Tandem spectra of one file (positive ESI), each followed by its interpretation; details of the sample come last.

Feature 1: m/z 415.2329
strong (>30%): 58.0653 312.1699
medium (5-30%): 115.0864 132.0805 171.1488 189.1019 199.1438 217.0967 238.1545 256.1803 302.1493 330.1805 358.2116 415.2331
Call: [M+H]+, C22H30N4O4, C1NC(=O)C(=Cc2ccccc2)N(C)C(=O)C(CC(C)C)NC(=O)C(C)N(C)C1=O, Tentoxin [level 2] No standard was run, so an isomer is possible. Belongs to Organic acids and derivatives > Carboxylic acids and derivatives. tR 270 s.
Annotated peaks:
  58.0653: C3H8N+
  115.0864: C5H11N2O+
  132.0805: C9H10N+
  171.1488: C9H19N2O+
  189.1019: C11H13N2O+
  199.1438: C10H19N2O2+
  217.0967: C12H13N2O2+
  238.1545: C12H20N3O2+
  256.1803: C16H22N3+
  302.1493: C16H20N3O3+
  312.1699: C18H22N3O2+
  330.1805: C18H24N3O3+
  358.2116: C20H28N3O3+
  415.2331: C22H31N4O4+ precursor

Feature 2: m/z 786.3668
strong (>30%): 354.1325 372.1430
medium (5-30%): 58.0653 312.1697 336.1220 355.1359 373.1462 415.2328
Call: No annotation. tR 276 s.

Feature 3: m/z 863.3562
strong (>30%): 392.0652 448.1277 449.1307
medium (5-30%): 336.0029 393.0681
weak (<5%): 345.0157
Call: No confident match or formula. tR 275 s.

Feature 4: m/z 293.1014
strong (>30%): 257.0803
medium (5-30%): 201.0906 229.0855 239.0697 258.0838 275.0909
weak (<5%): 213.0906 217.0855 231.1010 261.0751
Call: [M+H]+ of Altenuene (C15H16O6); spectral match. COc1cc(O)c2c(c1)C1=CC(O)C(O)CC1(C)OC2=O No standard was run, so an isomer is possible. Compound class: Organoheterocyclic compounds / Benzopyrans. tR 271 s.
Annotated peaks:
  201.0906: C13H13O2+
  213.0906: C14H13O2+
  229.0855: C14H13O3+
  231.1010: C14H15O3+
  239.0697: C15H11O3+
  257.0803: C15H13O4+
  275.0909: C15H15O5+

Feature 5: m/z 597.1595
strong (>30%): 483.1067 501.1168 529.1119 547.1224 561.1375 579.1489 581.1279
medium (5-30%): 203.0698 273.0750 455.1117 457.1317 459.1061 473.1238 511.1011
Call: Likely formula C30H28O13 ([M+H]+, ion C30H29O13+). tR 263 s.
Annotated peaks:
  203.0698: C12H11O3+
  273.0750: C15H13O5+
  455.1117: C27H19O7+
  459.1061: C26H19O8+
  483.1067: C28H19O8+
  501.1168: C28H21O9+
  511.1011: C29H19O9+
  529.1119: C29H21O10+
  547.1224: C29H23O11+
  561.1375: C30H25O11+
  579.1489: C30H27O12+
  581.1279: C29H25O13+

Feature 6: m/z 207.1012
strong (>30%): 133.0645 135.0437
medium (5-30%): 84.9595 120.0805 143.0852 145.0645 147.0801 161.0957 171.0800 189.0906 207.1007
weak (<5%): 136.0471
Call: The ion is C12H15O3+. tR 273 s.
Annotated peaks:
  133.0645: C9H9O+
  135.0437: C8H7O2+
  143.0852: C11H11+
  145.0645: C10H9O+
  147.0801: C10H11O+
  161.0957: C11H13O+
  171.0800: C12H11O+
  189.0906: C12H13O2+
  207.1007: C12H15O3+ precursor

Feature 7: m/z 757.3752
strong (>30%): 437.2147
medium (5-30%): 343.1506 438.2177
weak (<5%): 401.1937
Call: Unassigned. tR 271 s.

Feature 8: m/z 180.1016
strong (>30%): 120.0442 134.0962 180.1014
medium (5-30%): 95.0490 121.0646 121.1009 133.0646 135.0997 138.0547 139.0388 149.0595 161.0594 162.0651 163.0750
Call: The ion is C10H14NO2+. tR 273 s.
Annotated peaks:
  95.0490: C6H7O+
  120.0442: C7H6NO+
  121.0646: C8H9O+
  133.0646: C9H9O+
  134.0962: C9H12N+
  138.0547: C7H8NO2+
  149.0595: C9H9O2+
  163.0750: C10H11O2+
  180.1014: C10H14NO2+ precursor

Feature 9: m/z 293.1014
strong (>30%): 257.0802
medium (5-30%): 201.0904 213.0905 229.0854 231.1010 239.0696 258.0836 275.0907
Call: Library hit: Altenuene; C15H16O6; [M+H]+; COc1cc(O)c2c(c1)C1=CC(O)C(O)CC1(C)OC2=O. Compound class: Organoheterocyclic compounds / Benzopyrans. tR 260 s.
Annotated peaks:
  201.0904: C13H13O2+
  213.0905: C14H13O2+
  229.0854: C14H13O3+
  231.1010: C14H15O3+
  239.0696: C15H11O3+
  257.0802: C15H13O4+
  275.0907: C15H15O5+

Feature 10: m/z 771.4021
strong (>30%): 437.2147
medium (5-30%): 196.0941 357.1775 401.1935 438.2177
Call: Not annotated. tR 264 s.

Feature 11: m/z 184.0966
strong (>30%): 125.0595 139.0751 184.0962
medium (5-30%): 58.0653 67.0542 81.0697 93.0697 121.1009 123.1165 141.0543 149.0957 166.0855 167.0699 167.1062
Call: The ion is C9H14NO3+. tR 261 s.
Annotated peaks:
  58.0653: C3H8N+
  67.0542: C5H7+
  81.0697: C6H9+
  93.0697: C7H9+
  125.0595: C7H9O2+
  139.0751: C8H11O2+
  141.0543: C7H9O3+
  166.0855: C9H12NO2+
  167.0699: C9H11O3+
  184.0962: C9H14NO3+ precursor

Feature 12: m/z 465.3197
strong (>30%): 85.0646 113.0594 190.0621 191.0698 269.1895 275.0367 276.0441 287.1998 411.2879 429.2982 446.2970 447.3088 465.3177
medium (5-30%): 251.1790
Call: The ion is C27H45O6+. tR 268 s.
Annotated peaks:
  85.0646: C5H9O+
  113.0594: C6H9O2+
  190.0621: C11H10O3+•
  191.0698: C11H11O3+
  251.1790: C19H23+
  287.1998: C19H27O2+
  411.2879: C27H39O3+
  429.2982: C27H41O4+
  447.3088: C27H43O5+
  465.3177: C27H45O6+ precursor

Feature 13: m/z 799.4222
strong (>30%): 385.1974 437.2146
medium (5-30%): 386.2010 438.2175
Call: No annotation. tR 278 s.

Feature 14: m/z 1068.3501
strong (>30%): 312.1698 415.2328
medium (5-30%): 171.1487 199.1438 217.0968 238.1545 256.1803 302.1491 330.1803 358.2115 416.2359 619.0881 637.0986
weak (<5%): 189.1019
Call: No annotation. tR 280 s.

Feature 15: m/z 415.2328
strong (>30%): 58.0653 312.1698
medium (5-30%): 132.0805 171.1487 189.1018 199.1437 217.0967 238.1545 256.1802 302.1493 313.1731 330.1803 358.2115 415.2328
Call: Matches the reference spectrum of Tentoxin. Formula C22H30N4O4, ion [M+H]+, structure CC(C)CC1NC(=O)C(C)N(C)C(=O)CNC(=O)C(=Cc2ccccc2)N(C)C1=O. Regioisomers cannot be ruled out by MS2. Co-elutes with scan 14, which gives this ion as a fragment: possibly formed in the source. tR 280 s.
Annotated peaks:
  58.0653: C3H8N+
  132.0805: C9H10N+
  171.1487: C9H19N2O+
  189.1018: C11H13N2O+
  199.1437: C10H19N2O2+
  217.0967: C12H13N2O2+
  238.1545: C12H20N3O2+
  256.1802: C16H22N3+
  302.1493: C16H20N3O3+
  312.1698: C18H22N3O2+
  330.1803: C18H24N3O3+
  358.2115: C20H28N3O3+
  415.2328: C22H31N4O4+ precursor

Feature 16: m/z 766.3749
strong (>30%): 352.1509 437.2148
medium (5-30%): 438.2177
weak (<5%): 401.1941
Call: Unknown. tR 274 s.

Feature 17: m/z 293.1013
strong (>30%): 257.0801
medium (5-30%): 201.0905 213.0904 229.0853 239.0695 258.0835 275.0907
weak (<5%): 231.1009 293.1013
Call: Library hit: Altenuene; C15H16O6; [M+H]+; COc1cc(O)c2c(c1)C1=CC(O)C(O)CC1(C)OC2=O. No standard was run, so an isomer is possible. tR 281 s.
Annotated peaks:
  201.0905: C13H13O2+
  213.0904: C14H13O2+
  229.0853: C14H13O3+
  231.1009: C14H15O3+
  239.0695: C15H11O3+
  257.0801: C15H13O4+
  275.0907: C15H15O5+
  293.1013: C15H17O6+ precursor

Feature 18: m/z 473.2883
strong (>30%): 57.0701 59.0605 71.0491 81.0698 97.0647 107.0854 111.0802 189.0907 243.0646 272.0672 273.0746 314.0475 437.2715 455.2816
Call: Unknown. tR 267 s.

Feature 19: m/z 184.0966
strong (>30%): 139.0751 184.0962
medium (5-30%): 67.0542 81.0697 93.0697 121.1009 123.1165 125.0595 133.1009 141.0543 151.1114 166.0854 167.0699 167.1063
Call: Likely formula C9H13NO3 ([M+H]+, ion C9H14NO3+). tR 272 s.
Annotated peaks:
  67.0542: C5H7+
  81.0697: C6H9+
  93.0697: C7H9+
  125.0595: C7H9O2+
  139.0751: C8H11O2+
  141.0543: C7H9O3+
  166.0854: C9H12NO2+
  167.0699: C9H11O3+
  184.0962: C9H14NO3+ precursor
Ranked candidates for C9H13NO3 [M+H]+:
  3-Aipta, CC(=O)C1=C(O)C(C(C)C)NC1=O 0.20
  something else 0.80

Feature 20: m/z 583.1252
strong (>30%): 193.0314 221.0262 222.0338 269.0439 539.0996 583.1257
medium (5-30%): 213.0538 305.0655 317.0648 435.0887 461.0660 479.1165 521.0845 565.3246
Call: No confident match or formula. tR 281 s.

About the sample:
Sample origin: Alternaria
MS platform: Q Exactive
Time: 3 weeks
Material: fungal culture extract
Extract: ethyl acetate
Method: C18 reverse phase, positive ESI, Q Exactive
Title: Chemical and Genetic Fungal Diversity
